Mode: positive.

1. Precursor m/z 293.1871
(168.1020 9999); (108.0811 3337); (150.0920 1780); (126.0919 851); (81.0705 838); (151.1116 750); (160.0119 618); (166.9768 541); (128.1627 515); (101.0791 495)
Composition C16H25N2O3+; not identified further. (p = 0.98). Retention time: 258 s.
Peak assignments: 168.1020 = C9H14NO2+; 151.1116 = C10H15O+; 150.0920 = C9H12NO+; 126.0919 = C7H12NO+; 108.0811 = C7H10N+; 81.0705 = C6H9+

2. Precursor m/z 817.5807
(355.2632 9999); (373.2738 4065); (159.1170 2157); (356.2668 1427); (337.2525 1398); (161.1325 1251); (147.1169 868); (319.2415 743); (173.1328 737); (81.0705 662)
Composition C48H81O10+; not identified further. Class: Steroids and steroid derivatives. (p = 1.00). Retention time: 270 s.
Ranked candidates for C24H40O5 [2M+H]+: Muricholic acid, CC(CCC(=O)O)C1CCC2C3C(O)C(O)C4CC(O)CCC4(C)C3CCC12C: 0.30; not listed: 0.70
Peak assignments: 373.2738 = C24H37O3+; 355.2632 = C24H35O2+; 337.2525 = C24H33O+; 173.1328 = C13H17+; 161.1325 = C12H17+; 159.1170 = C12H15+; 147.1169 = C11H15+; 81.0705 = C6H9+

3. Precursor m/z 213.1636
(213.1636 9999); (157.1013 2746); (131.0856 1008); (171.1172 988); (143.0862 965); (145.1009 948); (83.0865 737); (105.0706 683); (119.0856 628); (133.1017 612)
Level 4: C16H21+. Retention time: 267 s.
Peak assignments: 213.1636 = precursor; 171.1172 = C13H15+ (C3H6 lost); 157.1013 = C12H13+ (C4H8 lost); 145.1009 = C11H13+ (C5H8 lost); 143.0862 = C11H11+ (C5H10 lost); 133.1017 = C10H13+ (C6H8 lost); 131.0856 = C10H11+ (C6H10 lost); 119.0856 = C9H11+ (C7H10 lost); 105.0706 = C8H9+; 83.0865 = C6H11+

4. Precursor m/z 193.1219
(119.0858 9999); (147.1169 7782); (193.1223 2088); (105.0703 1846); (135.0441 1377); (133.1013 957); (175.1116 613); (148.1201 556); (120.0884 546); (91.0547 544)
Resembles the [M+H-H2O]+ spectrum of Methyl jasmonate (CCC=CCC1C(=O)CCC1CC(=O)OC, m/z 207.1380); the precursor differs by -CH2. That gives C12H17O2+. The scaffold is a hypothesis. Retention time: 274 s.
Peak assignments: 193.1223 = precursor; 175.1116 = C12H15O+ (H2O lost); 147.1169 = C11H15+ (CH2O2 lost); 133.1013 = C10H13+ (C2H4O2 lost); 119.0858 = C9H11+ (C3H6O2 lost); 105.0703 = C8H9+ (C4H8O2 lost); 91.0547 = C7H7+

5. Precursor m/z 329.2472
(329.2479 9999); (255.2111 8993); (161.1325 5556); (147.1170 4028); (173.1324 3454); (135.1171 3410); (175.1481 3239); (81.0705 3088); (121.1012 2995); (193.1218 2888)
Composition C22H33O2+; not identified further. Class: Steroids and steroid derivatives. (p = 1.00). Retention time: 263 s.
Peak assignments: 329.2479 = precursor; 255.2111 = C19H27+ (C3H6O2 lost); 175.1481 = C13H19+; 173.1324 = C13H17+; 161.1325 = C12H17+; 147.1170 = C11H15+; 135.1171 = C10H15+; 121.1012 = C9H13+; 81.0705 = C6H9+

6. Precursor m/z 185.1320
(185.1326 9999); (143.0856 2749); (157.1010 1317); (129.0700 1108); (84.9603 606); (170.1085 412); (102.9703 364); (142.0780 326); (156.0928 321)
Composition C14H17+; not identified further. (p = 1.00). Retention time: 281 s.
Peak assignments: 185.1326 = precursor; 157.1010 = C12H13+ (C2H4 lost); 156.0928 = C12H12+•; 143.0856 = C11H11+ (C3H6 lost); 142.0780 = C11H10+•; 129.0700 = C10H9+ (C4H8 lost)

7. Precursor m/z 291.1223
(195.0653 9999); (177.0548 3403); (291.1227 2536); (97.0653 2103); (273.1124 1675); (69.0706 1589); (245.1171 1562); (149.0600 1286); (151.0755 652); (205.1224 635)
Likely formula C16H18O5 ([M+H]+, ion C16H19O5+). (p = 0.81). Retention time: 282 s.
Peak assignments: 291.1227 = precursor; 273.1124 = C16H17O4+ (H2O lost); 245.1171 = C15H17O3+ (CH2O2 lost); 205.1224 = C13H17O2+ (C3H2O3 lost); 195.0653 = C10H11O4+ (C6H8O lost); 177.0548 = C10H9O3+; 151.0755 = C9H11O2+; 149.0600 = C9H9O2+; 97.0653 = C6H9O+; 69.0706 = C5H9+

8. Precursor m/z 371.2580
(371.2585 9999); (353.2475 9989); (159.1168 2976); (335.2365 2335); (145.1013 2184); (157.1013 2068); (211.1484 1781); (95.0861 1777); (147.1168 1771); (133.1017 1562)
Composition C24H35O3+; not identified further. Class: Steroids and steroid derivatives. (p = 1.00). Retention time: 251 s.
Peak assignments: 371.2585 = precursor; 353.2475 = C24H33O2+ (H2O lost); 211.1484 = C16H19+; 159.1168 = C12H15+; 157.1013 = C12H13+; 147.1168 = C11H15+; 145.1013 = C11H13+; 133.1017 = C10H13+; 95.0861 = C7H11+

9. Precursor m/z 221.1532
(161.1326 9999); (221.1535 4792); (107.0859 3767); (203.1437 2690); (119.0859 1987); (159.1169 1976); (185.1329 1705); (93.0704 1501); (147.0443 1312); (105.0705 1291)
Likely formula C14H20O2 ([M+H]+, ion C14H21O2+). (p = 0.85). Retention time: 298 s.
Peak assignments: 221.1535 = precursor; 203.1437 = C14H19O+ (H2O lost); 185.1329 = C14H17+ (2 H2O lost); 161.1326 = C12H17+ (C2H4O2 lost); 159.1169 = C12H15+ (C2H6O2 lost); 119.0859 = C9H11+; 107.0859 = C8H11+; 105.0705 = C8H9+; 93.0704 = C7H9+

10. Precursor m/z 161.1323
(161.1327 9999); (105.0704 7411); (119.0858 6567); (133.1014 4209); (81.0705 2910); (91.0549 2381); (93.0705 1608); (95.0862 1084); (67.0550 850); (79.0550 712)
Composition C12H17+; not identified further. (p = 0.99). Retention time: 298 s.
Peak assignments: 161.1327 = precursor; 133.1014 = C10H13+ (C2H4 lost); 119.0858 = C9H11+ (C3H6 lost); 105.0704 = C8H9+ (C4H8 lost); 95.0862 = C7H11+ (C5H6 lost); 93.0705 = C7H9+ (C5H8 lost); 91.0549 = C7H7+ (C5H10 lost); 81.0705 = C6H9+ (C6H8 lost); 79.0550 = C6H7+ (C6H10 lost); 67.0550 = C5H7+ (C7H10 lost)

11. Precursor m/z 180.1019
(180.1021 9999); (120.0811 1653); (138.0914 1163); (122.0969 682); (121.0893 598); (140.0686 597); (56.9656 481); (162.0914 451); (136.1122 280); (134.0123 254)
Composition C10H14NO2+; not identified further. (p = 0.99). Retention time: 244 s.
Peak assignments: 180.1021 = precursor; 162.0914 = C10H12NO+ (H2O lost); 138.0914 = C8H12NO+ (C2H2O lost); 136.1122 = C9H14N+ (CO2 lost); 122.0969 = C8H12N+ (C2H2O2 lost); 121.0893 = C8H11N+•; 120.0811 = C8H10N+ (C2H4O2 lost)

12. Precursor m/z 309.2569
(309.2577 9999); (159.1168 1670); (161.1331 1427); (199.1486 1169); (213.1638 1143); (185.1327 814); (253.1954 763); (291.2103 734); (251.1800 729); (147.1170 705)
Composition C23H33+; not identified further. This ion alone may not settle the call. (p = 0.92). Retention time: 281 s.
Peak assignments: 309.2577 = precursor; 253.1954 = C19H25+ (C4H8 lost); 251.1800 = C19H23+ (C4H10 lost); 213.1638 = C16H21+ (C7H12 lost); 199.1486 = C15H19+; 185.1327 = C14H17+; 161.1331 = C12H17+; 159.1168 = C12H15+; 147.1170 = C11H15+

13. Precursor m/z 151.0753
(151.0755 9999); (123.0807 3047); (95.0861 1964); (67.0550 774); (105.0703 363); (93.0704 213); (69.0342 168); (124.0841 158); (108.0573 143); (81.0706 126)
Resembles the [M+H]+ spectrum of 4-Methylcatechol (Cc1ccc(O)c(O)c1, m/z 125.0597); the precursor differs by +C2H2. So [M+H]+ of C9H10O2. Likely change: C2H2 more (two carbons and a double bond). The link is tentative. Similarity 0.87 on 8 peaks. Retention time: 255 s.
Peak assignments: 151.0755 = precursor; 123.0807 = C8H11O+ (CO lost); 105.0703 = C8H9+ (CH2O2 lost); 95.0861 = C7H11+ (C2O2 lost); 93.0704 = C7H9+ (C2H2O2 lost); 81.0706 = C6H9+ (C3H2O2 lost); 69.0342 = C4H5O+ (C5H6O lost); 67.0550 = C5H7+ (C4H4O2 lost)

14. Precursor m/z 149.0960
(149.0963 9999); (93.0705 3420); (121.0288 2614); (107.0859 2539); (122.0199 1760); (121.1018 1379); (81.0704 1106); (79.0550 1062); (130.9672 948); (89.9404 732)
Composition C10H13O+; not identified further. (p = 1.00). Retention time: 245 s.
Peak assignments: 149.0963 = precursor; 121.1018 = C9H13+ (CO lost); 107.0859 = C8H11+ (C2H2O lost); 93.0705 = C7H9+ (C3H4O lost); 81.0704 = C6H9+ (C4H4O lost); 79.0550 = C6H7+ (C4H6O lost)

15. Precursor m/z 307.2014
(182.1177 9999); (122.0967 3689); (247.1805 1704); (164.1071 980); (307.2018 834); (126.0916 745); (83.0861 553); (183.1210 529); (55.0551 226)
Best ion formula, uncertain: C17H27N2O3+. (p = 0.51). Retention time: 245 s.
Peak assignments: 307.2018 = precursor; 247.1805 = C15H23N2O+ (C2H4O2 lost); 182.1177 = C10H16NO2+; 164.1071 = C10H14NO+; 126.0916 = C7H12NO+; 122.0967 = C8H12N+; 83.0861 = C6H11+

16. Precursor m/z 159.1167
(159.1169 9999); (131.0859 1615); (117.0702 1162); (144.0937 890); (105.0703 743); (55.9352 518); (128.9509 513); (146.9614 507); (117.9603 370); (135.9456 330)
Composition C12H15+; not identified further. (p = 1.00). Retention time: 267 s.
Ranked candidates for C12H16O [M+H-H2O]+: 4,6-dimethyl-1,2,3,4-tetrahydronaphthalen-1-ol, Cc1ccc2c(c1)C(C)CCC2O: 0.09; 1,6-dimethyl-3,4-dihydro-2H-naphthalen-1-ol, Cc1ccc2c(c1)CCCC2(C)O: 0.09; 4,5-dimethyl-1,2,3,4-tetrahydronaphthalen-1-ol, Cc1cccc2c1C(C)CCC2O: 0.05; 2,2,5-trimethyl-1,3-dihydroinden-1-ol, Cc1ccc2c(c1)CC(C)(C)C2O: 0.03; not listed: 0.74
Peak assignments: 159.1169 = precursor; 144.0937 = C11H12+•; 131.0859 = C10H11+ (C2H4 lost); 117.0702 = C9H9+ (C3H6 lost); 105.0703 = C8H9+ (C4H6 lost)

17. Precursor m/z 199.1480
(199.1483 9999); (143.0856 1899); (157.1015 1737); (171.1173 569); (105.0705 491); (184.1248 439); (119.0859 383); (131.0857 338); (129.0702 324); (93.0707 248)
Composition C15H19+; not identified further. (p = 1.00). Retention time: 270 s.
Peak assignments: 199.1483 = precursor; 184.1248 = C14H16+•; 171.1173 = C13H15+ (C2H4 lost); 157.1015 = C12H13+ (C3H6 lost); 143.0856 = C11H11+ (C4H8 lost); 131.0857 = C10H11+ (C5H8 lost); 129.0702 = C10H9+ (C5H10 lost); 119.0859 = C9H11+ (C6H8 lost); 105.0705 = C8H9+ (C7H10 lost); 93.0707 = C7H9+

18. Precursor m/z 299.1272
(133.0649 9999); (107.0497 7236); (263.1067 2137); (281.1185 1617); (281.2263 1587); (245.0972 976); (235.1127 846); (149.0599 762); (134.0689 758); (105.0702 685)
[M+H]+ of C18H18O4. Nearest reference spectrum Enterolactone, O=C1OCC(Cc2cccc(O)c2)C1Cc1cccc(O)c1; the fit is partial, so an isomer is as likely. Belongs to Furanoid lignans. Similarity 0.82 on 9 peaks. Retention time: 254 s.
Peak assignments: 281.1185 = C18H17O3+ (H2O lost); 263.1067 = C18H15O2+ (2 H2O lost); 245.0972 = C18H13O+ (3 H2O lost); 235.1127 = C17H15O+ (CH2O2 + H2O lost); 149.0599 = C9H9O2+; 133.0649 = C9H9O+; 107.0497 = C7H7O+; 105.0702 = C8H9+

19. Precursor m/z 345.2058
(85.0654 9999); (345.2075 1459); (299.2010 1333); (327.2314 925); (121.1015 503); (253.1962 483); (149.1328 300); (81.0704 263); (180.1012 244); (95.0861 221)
Composition C21H29O4+; not identified further. (p = 0.99). Retention time: 266 s.
Peak assignments: 345.2075 = precursor; 299.2010 = C20H27O2+ (CH2O2 lost); 253.1962 = C19H25+ (C2H4O4 lost); 121.1015 = C9H13+; 85.0654 = C5H9O+

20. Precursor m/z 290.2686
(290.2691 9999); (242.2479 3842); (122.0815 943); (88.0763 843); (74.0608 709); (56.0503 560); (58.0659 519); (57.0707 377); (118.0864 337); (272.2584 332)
Likely formula C16H35NO3 ([M+H]+, ion C16H36NO3+). (p = 0.90). Retention time: 304 s.
Ranked candidates for C16H35NO3 [M+H]+: N,N-bis(2-hydroxyethyl)dodecan-1-amine oxide, CCCCCCCCCCCC[N+]([O-])(CCO)CCO: 0.49; not listed: 0.51
Peak assignments: 290.2691 = precursor; 272.2584 = C16H34NO2+ (H2O lost); 242.2479 = C15H32NO+ (CH4O2 lost); 122.0815 = C4H12NO3+; 118.0864 = C5H12NO2+; 88.0763 = C4H10NO+; 74.0608 = C3H8NO+; 58.0659 = C3H8N+; 57.0707 = C4H9+; 56.0503 = C3H6N+

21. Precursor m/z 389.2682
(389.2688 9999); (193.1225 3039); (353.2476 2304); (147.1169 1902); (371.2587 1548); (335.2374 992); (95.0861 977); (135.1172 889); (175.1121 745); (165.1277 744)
Composition C24H37O4+; not identified further. Class: Steroids and steroid derivatives. (p = 1.00). Retention time: 299 s.
Ranked candidates for C24H36O4 [M+H]+: 3beta-Hydroxy-11-oxo-5beta-chol-8-en-24-oic Acid, CC(CCC(=O)O)C1CCC2C3=C(C(=O)CC21C)C1(C)CCC(O)CC1CC3: 0.18; 3beta-Hydroxy-7-oxochol-5-en-24-oic Acid, CC(CCC(=O)O)C1CCC2C3C(=O)C=C4CC(O)CCC4(C)C3CCC12C: 0.09; 3,6-Diketocholanic acid, CC(CCC(=O)O)C1CCC2C3CC(=O)C4CC(=O)CCC4(C)C3CCC12C: 0.04; not listed: 0.69
Peak assignments: 389.2688 = precursor; 371.2587 = C24H35O3+ (H2O lost); 353.2476 = C24H33O2+ (2 H2O lost); 335.2374 = C24H31O+ (3 H2O lost); 193.1225 = C12H17O2+; 175.1121 = C12H15O+; 165.1277 = C11H17O+; 147.1169 = C11H15+; 135.1172 = C10H15+; 95.0861 = C7H11+

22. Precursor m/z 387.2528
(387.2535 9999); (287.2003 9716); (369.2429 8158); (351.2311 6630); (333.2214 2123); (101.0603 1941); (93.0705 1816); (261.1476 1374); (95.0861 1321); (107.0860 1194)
Composition C24H35O4+; not identified further. (p = 1.00). Retention time: 268 s.
Peak assignments: 387.2535 = precursor; 369.2429 = C24H33O3+ (H2O lost); 333.2214 = C24H29O+ (3 H2O lost); 287.2003 = C19H27O2+; 107.0860 = C8H11+; 101.0603 = C5H9O2+; 95.0861 = C7H11+; 93.0705 = C7H9+

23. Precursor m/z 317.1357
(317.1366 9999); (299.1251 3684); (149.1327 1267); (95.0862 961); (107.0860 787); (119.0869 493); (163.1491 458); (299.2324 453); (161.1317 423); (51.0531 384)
Composition C16H22NaO5+; not identified further. (p = 0.94). Retention time: 249 s.
Peak assignments: 317.1366 = precursor; 299.1251 = C16H20NaO4+ (H2O lost); 163.1491 = C12H19+; 149.1327 = C11H17+; 119.0869 = C9H11+; 107.0860 = C8H11+; 95.0862 = C7H11+

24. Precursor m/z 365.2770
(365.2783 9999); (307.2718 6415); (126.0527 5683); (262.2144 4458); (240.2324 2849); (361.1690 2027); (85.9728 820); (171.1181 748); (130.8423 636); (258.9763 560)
[M+Na]+ of C19H38N2O3: Lauramidopropyl betaine, CCCCCCCCCCCC(=O)NCCC[N+](C)(C)CC(=O)[O-], or an isomer much like it. Class: Carboxylic acids and derivatives. (p = 0.92). Retention time: 295 s.
Ranked candidates for C19H38N2O3 [M+Na]+: Lauramidopropyl betaine, CCCCCCCCCCCC(=O)NCCC[N+](C)(C)CC(=O)[O-]: 0.92; not listed: 0.08
Peak assignments: 365.2783 = precursor; 307.2718 = C17H36N2NaO+ (C2H2O2 lost); 262.2144 = C15H29NNaO+; 240.2324 = C15H30NO+; 171.1181 = C13H15+; 126.0527 = C4H9NNaO2+

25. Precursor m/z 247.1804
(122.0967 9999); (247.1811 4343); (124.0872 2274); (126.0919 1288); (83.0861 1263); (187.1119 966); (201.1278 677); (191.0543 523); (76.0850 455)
Composition C15H23N2O+; not identified further. (p = 0.98). Retention time: 246 s.
Peak assignments: 247.1811 = precursor; 201.1278 = C14H17O+ (CH6N2 lost); 187.1119 = C13H15O+ (C2H8N2 lost); 126.0919 = C7H12NO+; 122.0967 = C8H12N+; 83.0861 = C6H11+

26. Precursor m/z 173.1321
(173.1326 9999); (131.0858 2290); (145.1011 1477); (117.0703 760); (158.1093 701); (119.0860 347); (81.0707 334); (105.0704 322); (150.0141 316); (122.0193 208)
Composition C13H17+; not identified further. (p = 1.00). Retention time: 275 s.
Ranked candidates: 4,6,7-trimethyl-1,2,3,4-tetrahydronaphthalen-1-ol, Cc1cc2c(cc1C)C(O)CCC2C as [M+H-H2O]+: 0.05; 2,2,4,7-tetramethyl-1,3-dihydroinden-1-ol, Cc1ccc(C)c2c1CC(C)(C)C2O as [M+H-H2O]+: 0.04; 1,1,6-Trimethyl-1,2-dihydronaphthalene, Cc1ccc2c(c1)C=CCC2(C)C as [M+H]+: 0.03; not listed: 0.88
Peak assignments: 173.1326 = precursor; 158.1093 = C12H14+•; 145.1011 = C11H13+ (C2H4 lost); 131.0858 = C10H11+ (C3H6 lost); 119.0860 = C9H11+ (C4H6 lost); 117.0703 = C9H9+ (C4H8 lost); 105.0704 = C8H9+ (C5H8 lost); 81.0707 = C6H9+ (C7H8 lost)

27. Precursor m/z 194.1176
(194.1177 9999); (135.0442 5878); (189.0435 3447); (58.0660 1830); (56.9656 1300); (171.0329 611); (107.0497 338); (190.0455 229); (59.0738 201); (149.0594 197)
Composition C11H16NO2+; not identified further. (p = 1.00). Retention time: 255 s.
Ranked candidates for C11H16NO2 [M]+: (4-carboxyphenyl)methyl-trimethylazanium, C[N+](C)(C)Cc1ccc(C(=O)O)cc1: 0.17; (3-carboxyphenyl)methyl-trimethylazanium, C[N+](C)(C)Cc1cccc(C(=O)O)c1: 0.13; not listed: 0.70
Peak assignments: 194.1177 = precursor; 135.0442 = C8H7O2+ (C3H9N lost); 107.0497 = C7H7O+ (C4H9NO lost); 58.0660 = C3H8N+

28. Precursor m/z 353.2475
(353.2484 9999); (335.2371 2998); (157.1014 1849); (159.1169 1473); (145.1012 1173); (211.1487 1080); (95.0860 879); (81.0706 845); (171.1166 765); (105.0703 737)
Composition C24H33O2+; not identified further. Class: Steroids and steroid derivatives. (p = 0.99). Retention time: 293 s.
Peak assignments: 353.2484 = precursor; 335.2371 = C24H31O+ (H2O lost); 211.1487 = C16H19+; 171.1166 = C13H15+; 159.1169 = C12H15+; 157.1014 = C12H13+; 145.1012 = C11H13+; 105.0703 = C8H9+; 95.0860 = C7H11+; 81.0706 = C6H9+

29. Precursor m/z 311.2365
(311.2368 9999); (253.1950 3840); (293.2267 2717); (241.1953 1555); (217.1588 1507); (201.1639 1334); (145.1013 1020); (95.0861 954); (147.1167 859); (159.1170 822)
Composition C22H31O+; not identified further. (p = 0.99). Retention time: 270 s.
Ranked candidates for C22H32O2 [M+H-H2O]+: CC(C=O)C1CCC2C3=CC=C4CC(O)CCC4(C)C3CCC21C: 0.30; CC#CC1(O)CCC2C3CCC4CC(=O)CCC4(C)C3CCC21C: 0.03; not listed: 0.67
Peak assignments: 311.2368 = precursor; 293.2267 = C22H29+ (H2O lost); 253.1950 = C19H25+ (C3H6O lost); 241.1953 = C18H25+ (C4H6O lost); 217.1588 = C15H21O+ (C7H10 lost); 201.1639 = C15H21+; 159.1170 = C12H15+; 147.1167 = C11H15+; 145.1013 = C11H13+; 95.0861 = C7H11+

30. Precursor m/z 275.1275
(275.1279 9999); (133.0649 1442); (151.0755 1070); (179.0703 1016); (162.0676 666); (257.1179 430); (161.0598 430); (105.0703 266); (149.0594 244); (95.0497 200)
Composition C16H19O4+; not identified further. (p = 1.00). Retention time: 266 s.
Peak assignments: 275.1279 = precursor; 257.1179 = C16H17O3+ (H2O lost); 179.0703 = C10H11O3+ (C6H8O lost); 162.0676 = C10H10O2+•; 161.0598 = C10H9O2+; 151.0755 = C9H11O2+; 149.0594 = C9H9O2+; 133.0649 = C9H9O+; 105.0703 = C8H9+; 95.0497 = C6H7O+

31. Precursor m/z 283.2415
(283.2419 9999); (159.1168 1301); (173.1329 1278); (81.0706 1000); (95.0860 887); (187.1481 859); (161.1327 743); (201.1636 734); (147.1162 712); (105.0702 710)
Composition C21H31+; not identified further. (p = 0.95). Retention time: 276 s.
Ranked candidates for C21H34O2 [M+H-2H2O]+: C=CC1CCC2C3C(O)CC4CC(O)CCC4(C)C3CCC12C: 0.13; C=CC1CCC2C3CCC4CC(O)CCC4(C)C3CC(O)C12C: 0.09; not listed: 0.78
Peak assignments: 283.2419 = precursor; 201.1636 = C15H21+ (C6H10 lost); 187.1481 = C14H19+ (C7H12 lost); 173.1329 = C13H17+; 161.1327 = C12H17+; 159.1168 = C12H15+; 105.0702 = C8H9+; 95.0860 = C7H11+; 81.0706 = C6H9+

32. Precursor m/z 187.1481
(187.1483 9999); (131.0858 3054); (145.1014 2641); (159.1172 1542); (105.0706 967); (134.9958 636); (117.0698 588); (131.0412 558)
Composition C14H19+; not identified further. (p = 1.00). Retention time: 277 s.
Peak assignments: 187.1483 = precursor; 159.1172 = C12H15+ (C2H4 lost); 145.1014 = C11H13+ (C3H6 lost); 131.0858 = C10H11+ (C4H8 lost); 117.0698 = C9H9+ (C5H10 lost); 105.0706 = C8H9+ (C6H10 lost)

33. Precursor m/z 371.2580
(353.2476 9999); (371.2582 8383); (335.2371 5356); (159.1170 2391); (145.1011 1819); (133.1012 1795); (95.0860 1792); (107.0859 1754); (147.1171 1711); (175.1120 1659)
Composition C24H35O3+; not identified further. Class: Steroids and steroid derivatives. (p = 1.00). Retention time: 288 s.
Peak assignments: 371.2582 = precursor; 353.2476 = C24H33O2+ (H2O lost); 335.2371 = C24H31O+ (2 H2O lost); 175.1120 = C12H15O+; 159.1170 = C12H15+; 147.1171 = C11H15+; 145.1011 = C11H13+; 133.1012 = C10H13+; 107.0859 = C8H11+; 95.0860 = C7H11+

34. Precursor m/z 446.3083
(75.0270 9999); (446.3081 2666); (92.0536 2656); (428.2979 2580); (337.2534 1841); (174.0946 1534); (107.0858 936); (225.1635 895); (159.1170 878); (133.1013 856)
Best ion formula, uncertain: C27H44NO2S+. (p = 0.72). Retention time: 277 s.
Peak assignments: 446.3081 = precursor; 428.2979 = C27H42NOS+ (H2O lost); 337.2534 = C24H33O+; 225.1635 = C17H21+; 174.0946 = C8H16NOS+; 159.1170 = C12H15+; 133.1013 = C10H13+; 107.0858 = C8H11+; 92.0536 = C3H10NS+; 75.0270 = C3H7S+

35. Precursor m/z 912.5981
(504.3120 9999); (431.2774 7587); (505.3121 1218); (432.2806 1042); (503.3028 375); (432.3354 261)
Not annotated. Retention time: 282 s.

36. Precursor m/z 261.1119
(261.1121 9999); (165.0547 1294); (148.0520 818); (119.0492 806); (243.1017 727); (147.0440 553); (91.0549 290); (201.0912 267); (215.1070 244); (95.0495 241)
Composition C15H17O4+; not identified further. (p = 0.99). Retention time: 249 s.
Peak assignments: 261.1121 = precursor; 243.1017 = C15H15O3+ (H2O lost); 215.1070 = C14H15O2+ (CH2O2 lost); 201.0912 = C13H13O2+ (C2H4O2 lost); 165.0547 = C9H9O3+ (C6H8O lost); 148.0520 = C9H8O2+•; 147.0440 = C9H7O2+; 119.0492 = C8H7O+; 95.0495 = C6H7O+; 91.0549 = C7H7+

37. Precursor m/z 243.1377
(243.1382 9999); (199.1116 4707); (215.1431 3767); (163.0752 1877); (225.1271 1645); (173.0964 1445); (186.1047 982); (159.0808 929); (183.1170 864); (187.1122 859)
Composition C16H19O2+; not identified further. (p = 1.00). Retention time: 255 s.
Peak assignments: 243.1382 = precursor; 225.1271 = C16H17O+ (H2O lost); 215.1431 = C15H19O+ (CO lost); 199.1116 = C14H15O+ (C2H4O lost); 187.1122 = C13H15O+ (C3H4O lost); 186.1047 = C13H14O+•; 183.1170 = C14H15+ (C2H4O2 lost); 173.0964 = C12H13O+ (C4H6O lost); 163.0752 = C10H11O2+ (C6H8 lost); 159.0808 = C11H11O+ (C5H8O lost)

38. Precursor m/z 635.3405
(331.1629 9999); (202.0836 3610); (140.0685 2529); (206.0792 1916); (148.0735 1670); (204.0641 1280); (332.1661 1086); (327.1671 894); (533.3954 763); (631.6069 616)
No confident match or formula. Retention time: 257 s.

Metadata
Organism or sample type: Rattus norvegicus
Instrument: Q Exactive
Time: time point 4
Latitude and longitude as deposited: 42.06 N, 87.67 W
Extract: methanol-water methanol-water (1:1)
Strain: Sprague Dawley
Sleep: sleep deprivation
Material: feces
Method: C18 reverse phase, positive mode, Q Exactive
Treatment: prebiotic diet (GOS and polydextrose)
Data set: ONR Primary - Stool and Plasma
Keywords: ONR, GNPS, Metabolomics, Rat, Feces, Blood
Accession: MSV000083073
